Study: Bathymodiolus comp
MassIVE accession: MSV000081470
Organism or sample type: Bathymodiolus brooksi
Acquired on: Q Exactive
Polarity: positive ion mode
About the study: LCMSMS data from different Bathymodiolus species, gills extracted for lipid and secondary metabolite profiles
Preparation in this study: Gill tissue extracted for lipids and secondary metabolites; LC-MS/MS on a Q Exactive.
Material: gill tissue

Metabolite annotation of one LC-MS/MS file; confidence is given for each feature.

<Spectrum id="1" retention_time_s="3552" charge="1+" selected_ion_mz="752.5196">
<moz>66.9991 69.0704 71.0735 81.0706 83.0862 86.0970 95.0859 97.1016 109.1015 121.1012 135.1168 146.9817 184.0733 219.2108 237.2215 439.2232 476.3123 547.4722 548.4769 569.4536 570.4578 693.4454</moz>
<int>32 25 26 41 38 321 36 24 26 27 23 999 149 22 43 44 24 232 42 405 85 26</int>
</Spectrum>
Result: The ion is C40H76NNaO8P+.
Annotated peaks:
- 439.2232 C21H37NaO6P+
- 237.2215 C16H29O+
- 146.9817 C2H5NaO4P+
- 86.0970 C5H12N+
- 81.0706 C6H9+

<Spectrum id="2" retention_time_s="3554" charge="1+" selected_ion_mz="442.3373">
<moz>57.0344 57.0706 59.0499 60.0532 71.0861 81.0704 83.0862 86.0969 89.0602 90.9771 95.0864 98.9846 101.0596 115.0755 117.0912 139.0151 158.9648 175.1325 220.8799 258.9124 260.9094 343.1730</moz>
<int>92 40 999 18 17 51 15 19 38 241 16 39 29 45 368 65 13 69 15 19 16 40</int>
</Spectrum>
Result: PPG (7), CC(O)COC(C)COC(C)COC(C)COC(C)COC(C)COC(C)CO or a close isomer (C21H44O8, [M+NH4]+). Likely class: Organooxygen compounds.
Chance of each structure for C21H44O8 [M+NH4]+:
- PPG (7), CC(O)COC(C)COC(C)COC(C)COC(C)COC(C)COC(C)CO 0.34
- CC(O)COCC(C)OCC(C)OCC(C)OCC(C)OCC(C)OCC(C)O 0.06
- not listed 0.60
Annotated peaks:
- 175.1325 C9H19O3+
- 117.0912 C6H13O2+
- 115.0755 C6H11O2+
- 81.0704 C6H9+
- 59.0499 C3H7O+
- 57.0706 C4H9+
- 57.0344 C3H5O+

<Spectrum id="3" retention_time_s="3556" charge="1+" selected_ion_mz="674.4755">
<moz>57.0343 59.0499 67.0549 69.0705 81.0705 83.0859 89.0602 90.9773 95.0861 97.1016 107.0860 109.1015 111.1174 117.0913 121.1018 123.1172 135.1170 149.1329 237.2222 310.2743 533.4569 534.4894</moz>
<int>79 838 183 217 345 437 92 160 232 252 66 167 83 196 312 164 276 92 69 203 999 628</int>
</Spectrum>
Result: Level 3: PE 31:2 | C36H68NO8P | [M+H]+.
Annotated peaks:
- 534.4894 C34H64NO3+
- 533.4569 C34H61O4+
- 310.2743 C19H36NO2+
- 237.2222 C16H29O+
- 149.1329 C11H17+
- 135.1170 C10H15+
- 123.1172 C9H15+
- 121.1018 C9H13+
- 117.0913 C6H13O2+
- 111.1174 C8H15+
- 109.1015 C8H13+
- 107.0860 C8H11+
- 97.1016 C7H13+
- 95.0861 C7H11+
- 83.0859 C6H11+
- 81.0705 C6H9+
- 69.0705 C5H9+
- 67.0549 C5H7+
- 59.0499 C3H7O+
- 57.0343 C3H5O+

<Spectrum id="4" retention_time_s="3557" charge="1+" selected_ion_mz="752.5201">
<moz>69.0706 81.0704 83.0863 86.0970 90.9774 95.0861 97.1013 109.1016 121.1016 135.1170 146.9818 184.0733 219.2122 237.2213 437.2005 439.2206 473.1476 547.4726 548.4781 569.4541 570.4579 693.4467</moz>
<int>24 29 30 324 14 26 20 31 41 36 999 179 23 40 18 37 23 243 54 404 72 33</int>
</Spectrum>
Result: The ion is C40H76NNaO8P+.
Annotated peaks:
- 569.4541 C35H62NaO4+
- 237.2213 C16H29O+
- 146.9818 C2H5NaO4P+
- 121.1016 C9H13+
- 86.0970 C5H12N+

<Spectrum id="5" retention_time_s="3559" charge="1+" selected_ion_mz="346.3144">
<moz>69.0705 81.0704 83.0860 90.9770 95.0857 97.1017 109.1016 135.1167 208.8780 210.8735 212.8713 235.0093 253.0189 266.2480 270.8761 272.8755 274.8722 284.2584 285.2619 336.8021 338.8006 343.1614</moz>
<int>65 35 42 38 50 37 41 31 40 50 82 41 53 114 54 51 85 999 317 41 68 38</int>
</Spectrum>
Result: No annotation.
